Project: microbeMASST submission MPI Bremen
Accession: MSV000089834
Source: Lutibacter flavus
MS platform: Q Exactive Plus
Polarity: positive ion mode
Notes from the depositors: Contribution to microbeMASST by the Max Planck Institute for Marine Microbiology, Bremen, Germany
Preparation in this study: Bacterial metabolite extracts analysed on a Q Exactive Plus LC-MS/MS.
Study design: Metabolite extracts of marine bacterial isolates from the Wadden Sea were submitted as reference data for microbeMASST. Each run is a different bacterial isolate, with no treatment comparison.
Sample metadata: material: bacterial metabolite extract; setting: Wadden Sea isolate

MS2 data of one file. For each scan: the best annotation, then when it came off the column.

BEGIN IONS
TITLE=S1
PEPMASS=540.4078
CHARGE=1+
89.060 100 C4H9O2+
133.085 92 C6H13O3+
73.029 67 C3H5O2+
76.039 21
177.112 9 C8H17O4+
340.322 7
327.200 7 C14H31O8+
297.142 7
81.070 6 C6H9+
237.220 6 C16H29O+
296.071 6
67.886 6
198.112 5 C10H16NO3+
460.524 5
145.061 5
525.339 5
312.251 5
201.068 5
64.988 5
END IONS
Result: Composition C27H58NO9+; not identified further. Estimated probability 0.98. tR 1411 s.

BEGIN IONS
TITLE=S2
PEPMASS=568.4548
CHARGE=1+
368.351 100 C23H46NO2+
123.117 29 C9H15+
311.293 18 C20H39O2+
568.455 9 precursor
102.091 7 C5H12NO+
81.070 5 C6H9+
394.367 5 C25H48NO2+
62.060 3
328.319 2
76.040 2
95.086 1
84.081 1
END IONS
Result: Likely formula C33H61NO6 ([M+H]+, ion C33H62NO6+). Estimated probability 0.97. tR 1396 s.
Candidates for C33H61NO6 [M+H]+, with the chance of each: 22% CCCCCCCCCCCCCCCCCC(=O)OCCN1C(C)(C)CC(OC(=O)CCC(=O)O)CC1(C)C (in silico) | 78% something else

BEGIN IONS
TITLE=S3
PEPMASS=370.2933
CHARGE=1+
307.225 100 C19H31O3+ (C2H9NO lost)
289.215 44 C19H29O2+ (C2H11NO2 lost)
58.066 17
165.127 15 C11H17O+
99.080 11 C6H11O+
261.220 11 C18H29O+
279.231 9 C18H31O2+ (C3H9NO2 lost)
339.323 9
71.086 8 C5H11+
76.076 8
181.158 5 C12H21O+
251.164 4
177.126 3
67.885 3
95.086 2
81.070 2
163.112 2
61.087 2
172.994 2
END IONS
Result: Composition C21H40NO4+; not identified further. Estimated probability 0.99. tR 1443 s.

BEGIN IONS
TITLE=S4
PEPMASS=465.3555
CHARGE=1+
109.101 100 C8H13+
67.055 53 C5H7+
95.086 28 C7H11+
81.070 25 C6H9+
83.086 21 C6H11+
69.070 19 C5H9+
173.116 19 C9H17O3+
121.101 15 C9H13+
155.106 13 C9H15O2+
135.116 13 C10H15+
97.101 12 C7H13+
465.354 11 precursor
89.060 9
119.085 9 C9H11+
123.116 5 C9H15+
55.055 5 C4H7+
91.054 4
149.132 4
93.070 3
133.085 3
237.221 3
111.117 3
END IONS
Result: Ion formula probably C28H49O5+. May be an in-source fragment. Estimated probability 0.87. tR 1412 s.

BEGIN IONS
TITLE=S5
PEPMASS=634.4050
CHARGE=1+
493.386 100 C30H53O5+
184.072 99 C5H15NO4P+
81.070 27 C6H9+
95.085 20 C7H11+
147.116 15 C11H15+
67.055 12 C5H7+
165.126 12 C11H17O+
85.065 11 C5H9O+
208.169 10 C13H22NO+
121.100 10 C9H13+
237.220 10 C16H29O+
69.070 9 C5H9+
109.101 8 C8H13+
83.086 8 C6H11+
123.117 8 C9H15+
97.101 8 C7H13+
440.395 7
137.132 6 C10H17+
380.181 6 C16H31NO7P+
135.116 4
311.256 3
438.392 3
END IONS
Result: Composition C32H61NO9P+; not identified further. Estimated probability 0.96. tR 1436 s.

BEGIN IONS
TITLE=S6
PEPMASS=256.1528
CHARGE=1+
135.116 100 C10H15+
69.070 39 C5H9+
153.127 39 C10H17O+
107.086 28 C8H11+
93.070 27 C7H9+
97.065 25 C6H9O+
67.055 20 C5H7+
199.132 18
81.070 13 C6H9+
111.080 12 C7H11O+
83.086 12 C6H11+
57.034 11 C3H5O+
79.054 11 C6H7+
181.122 10 C11H17O2+ (C2H5NO2 lost)
109.101 10 C8H13+
95.086 7 C7H11+
97.101 4
121.101 3
71.050 3
233.036 3
67.885 2
85.065 2
END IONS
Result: Ion formula probably C13H22NO4+. Estimated probability 0.82. tR 1391 s.

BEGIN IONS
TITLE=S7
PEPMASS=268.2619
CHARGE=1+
268.262 100 precursor
97.101 73 C7H13+
233.225 69 C17H29+ (H2O + NH3 lost)
83.086 57 C6H11+
69.070 48 C5H9+
114.091 34 C6H12NO+
135.116 34 C10H15+
251.236 33 C17H31O+ (NH3 lost)
111.117 32 C8H15+
81.070 30 C6H9+
95.086 30 C7H11+
149.132 29
57.071 28 C4H9+
109.101 27 C8H13+
121.101 25 C9H13+
71.086 23 C5H11+
100.076 23 C5H10NO+
128.107 20 C7H14NO+
89.060 19
111.080 19 C7H11O+
107.086 19 C8H11+
97.065 19 C6H9O+
END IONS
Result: Level 3: related to FA 18:1 amide, with -CH2 (-14.0157 Da). Likely C17H33NO, observed as [M+H]+. Probably one CH2 fewer (demethylated form or lower homolog); the site is not known. tR 1410 s.

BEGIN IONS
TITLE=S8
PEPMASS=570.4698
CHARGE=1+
76.040 100 C2H6NO2+
312.252 22 C18H34NO3+
97.101 10 C7H13+
219.210 10 C16H27+
81.070 9 C6H9+
83.086 8 C6H11+
123.117 8 C9H15+
95.085 8 C7H11+
121.101 7 C9H13+
135.116 7 C10H15+
237.221 6 C16H29O+
109.101 6 C8H13+
326.304 5 C20H40NO2+
69.070 5 C5H9+
163.147 5 C12H19+
149.132 5 C11H17+
57.070 4 C4H9+
137.132 4
71.086 3
308.293 3
107.085 3
67.055 3
END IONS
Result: Ion formula probably C33H64NO6+. Likely class: Carboxylic acids and derivatives. Estimated probability 0.80. tR 1418 s.

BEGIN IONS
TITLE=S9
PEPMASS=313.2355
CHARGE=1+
157.122 100 C9H17O2+
99.080 40 C6H11O+
197.153 28 C12H21O2+
71.086 27 C5H11+
121.101 18 C9H13+
139.111 16 C9H15O+
69.070 13 C5H9+
81.070 12 C6H9+
225.148 10 C13H21O3+ (C5H12O lost)
95.086 9 C7H11+
93.070 7 C7H9+
97.065 7 C6H9O+
161.132 5 C12H17+
97.101 5 C7H13+
295.225 5
179.142 5 C12H19O+
85.029 4 C4H5O2+
203.128 4
111.117 4
57.070 2
277.216 2
133.100 2
END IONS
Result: Composition C18H33O4+; not identified further. Estimated probability 1.00. tR 1445 s.

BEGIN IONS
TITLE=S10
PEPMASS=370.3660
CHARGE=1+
58.066 100 C3H8N+
76.076 35 C3H10NO+
339.324 34 C22H43O2+ (CH5N lost)
307.225 26
93.037 8
109.102 7 C8H13+
103.039 7
175.149 7
337.831 6
57.070 6 C4H9+
END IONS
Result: Likely formula C23H47NO2 ([M+H]+, ion C23H48NO2+). Estimated probability 0.96. tR 1441 s.
Candidates for C23H47NO2 [M+H]+, with the chance of each: 6% CCCCCCCCCCCCCCCCCCCC(=O)N(C)CCO (in silico) | 4% N-(2-hydroxypropyl)icosanamide, CCCCCCCCCCCCCCCCCCCC(=O)NCC(C)O | 3% N-(2-hydroxyethyl)-N,3,7,11,15-pentamethylhexadecanamide, CC(C)CCCC(C)CCCC(C)CCCC(C)CC(=O)N(C)CCO | 87% something else

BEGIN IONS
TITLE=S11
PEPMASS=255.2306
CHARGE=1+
57.070 100 C4H9+
83.086 96 C6H11+
69.070 82 C5H9+
71.086 80 C5H11+
97.101 73 C7H13+
219.210 64 C16H27+ (2 H2O lost)
98.984 63
149.132 63
135.116 57 C10H15+
95.086 51 C7H11+
85.101 49 C6H13+
81.070 49 C6H9+
121.101 48 C9H13+
163.148 44
107.086 40 C8H11+
109.101 34 C8H13+
125.096 34 C8H13O+
97.065 33 C6H9O+
139.111 32 C9H15O+
237.221 28 C16H29O+ (H2O lost)
153.126 28 C10H17O+
111.117 26 C8H15+
END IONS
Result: Composition C16H31O2+; not identified further. Likely class: Fatty Acyls. Estimated probability 1.00. tR 1450 s.

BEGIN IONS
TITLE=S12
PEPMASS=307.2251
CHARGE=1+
165.127 100 C11H17O+
307.225 96 precursor
289.215 42 C19H29O2+ (H2O lost)
251.046 25
251.163 23 C15H23O3+ (C4H8 lost)
109.065 16 C7H9O+
261.220 14 C18H29O+ (CH2O2 lost)
71.086 9 C5H11+
99.081 8 C6H11O+
95.085 7 C7H11+
191.142 6 C13H19O+
81.070 6 C6H9+
271.204 6
119.085 5 C9H11+
97.065 5 C6H9O+
177.127 5 C12H17O+
109.101 5 C8H13+
57.070 5 C4H9+
173.132 4 C13H17+
69.070 4 C5H9+
107.085 4 C8H11+
161.132 4
END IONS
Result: Composition C19H31O3+; not identified further. Estimated probability 1.00. tR 1442 s.

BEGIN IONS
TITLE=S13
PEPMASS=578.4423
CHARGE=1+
320.224 100 C16H34NO3S+
338.234 50 C16H36NO4S+
124.006 24 C2H6NO3S+
184.073 18 C9H12O4+•
95.086 16 C7H11+
109.101 14 C8H13+
542.421 14 C31H60NO4S+ (2 H2O lost)
57.070 12 C4H9+
81.070 12 C6H9+
83.086 11 C6H11+
69.070 10 C5H9+
71.086 9 C5H11+
97.101 9 C7H13+
67.055 7 C5H7+
85.101 7 C6H13+
123.117 5 C9H15+
135.116 4 C10H15+
437.324 4
111.117 4 C8H15+
560.435 3
121.101 2
55.055 2
END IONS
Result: Likely formula C31H63NO6S ([M+H]+, ion C31H64NO6S+). Estimated probability 0.98. tR 1403 s.
Candidates for C31H63NO6S [M+H]+, with the chance of each: 12% CCCCCCCCCCCCCC(O)C(=O)NC(CS(=O)(=O)O)C(O)CCCCCCCCCCCCC | 8% CC(C)CCCCCCCCCCC(O)C(=O)NC(CS(=O)(=O)O)C(O)CCCCCCCCCCC(C)C (in silico) | 80% something else

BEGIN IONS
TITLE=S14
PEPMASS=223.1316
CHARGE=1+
195.137 100 C12H19O2+ (CO lost)
223.132 87 precursor
121.101 60 C9H13+
125.059 49 C7H9O2+ (C6H10O lost)
167.142 43 C11H19O+ (C2O2 lost)
139.075 30 C8H11O2+ (C5H8O lost)
93.070 28 C7H9+
97.065 23 C6H9O+
177.127 22 C12H17O+ (CH2O2 lost)
81.070 19 C6H9+
107.085 17 C8H11+
149.132 17 C11H17+ (C2H2O3 lost)
69.070 16 C5H9+
159.116 16 C12H15+ (CH2O2 + H2O lost)
57.070 15 C4H9+
111.080 15 C7H11O+
83.086 15 C6H11+
200.972 13
95.085 13 C7H11+
67.055 10 C5H7+
83.013 10 C4H3O2+
111.044 10 C6H7O2+
END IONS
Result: Composition C13H19O3+; not identified further. Estimated probability 1.00. tR 1444 s.

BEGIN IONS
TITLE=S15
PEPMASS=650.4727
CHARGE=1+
495.402 100 C30H55O5+
184.073 98 C5H15NO4P+
509.454 82 C32H61O4+
95.086 40 C7H11+
81.070 34 C6H9+
57.070 30 C4H9+
109.101 29 C8H13+
71.086 26 C5H11+
58.066 24 C3H8N+
83.086 22 C6H11+
85.102 18 C6H13+
97.101 18 C7H13+
123.116 15 C9H15+
69.070 15 C5H9+
85.065 12 C5H9O+
67.055 12 C5H7+
111.117 11 C8H15+
650.471 11 precursor
137.132 10 C10H17+
239.236 9 C16H31O+
147.116 5 C11H15+
71.050 5 C4H7O+
END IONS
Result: Composition C34H69NO8P+; not identified further. Estimated probability 1.00. tR 1407 s.

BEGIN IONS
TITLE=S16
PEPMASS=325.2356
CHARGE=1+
307.225 100 C19H31O3+ (H2O lost)
165.127 53 C11H17O+
289.215 51 C19H29O2+ (2 H2O lost)
261.220 30 C18H29O+ (CH2O2 + H2O lost)
99.080 22 C6H11O+
181.158 20 C12H21O+
71.086 19
251.163 15 C15H23O3+ (C4H10O lost)
279.231 11 C18H31O2+ (CH2O2 lost)
95.085 8 C7H11+
81.070 7 C6H9+
177.126 6 C12H17O+
191.142 6 C13H19O+
271.205 6 C19H27O+ (3 H2O lost)
109.065 6 C7H9O+
139.111 6 C9H15O+
251.235 5
119.085 5 C9H11+
161.132 4 C12H17+
69.070 4
121.101 4 C9H13+
109.101 4 C8H13+
END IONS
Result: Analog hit: FA 18:2;O | [M+H]+ | delta +27.9949 | +CO. So [M+H]+ of C19H32O4. Treat the relationship as a lead only. tR 1444 s.

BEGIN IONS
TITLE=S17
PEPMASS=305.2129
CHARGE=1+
287.203 100 C16H31O2S+ (H2O lost)
83.086 16 C6H11+
69.070 14 C5H9+
259.208 13 C15H31OS+ (CH2O2 lost)
97.101 11 C7H13+
61.011 8 C2H5S+
95.086 6 C7H11+
109.101 6 C8H13+
81.070 5 C6H9+
71.086 3
55.055 3
121.101 3
123.117 3
57.071 3
269.193 2
111.117 2
67.055 2
135.116 2
147.117 2
104.929 2
161.132 1
211.832 1
END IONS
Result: Likely formula C16H32O3S ([M+H]+, ion C16H33O3S+). Estimated probability 0.96. tR 1433 s.

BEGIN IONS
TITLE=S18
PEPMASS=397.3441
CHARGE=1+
397.345 100 precursor
379.335 36 C28H43+ (H2O lost)
57.071 35 C4H9+
71.050 26 C4H7O+
99.044 22
95.086 18 C7H11+
71.086 17 C5H11+
81.070 17 C6H9+
109.101 15 C8H13+
271.241 8 C20H31+
97.101 8 C7H13+
69.070 7 C5H9+
83.086 7 C6H11+
123.116 7 C9H15+
267.209 6 C20H27+
121.101 6 C9H13+
159.117 6 C12H15+
67.055 6 C5H7+
67.887 5
285.221 5 C20H29O+
147.117 5 C11H15+
111.117 5 C8H15+
END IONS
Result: Composition C28H45O+; not identified further. Estimated probability 1.00. tR 1415 s.
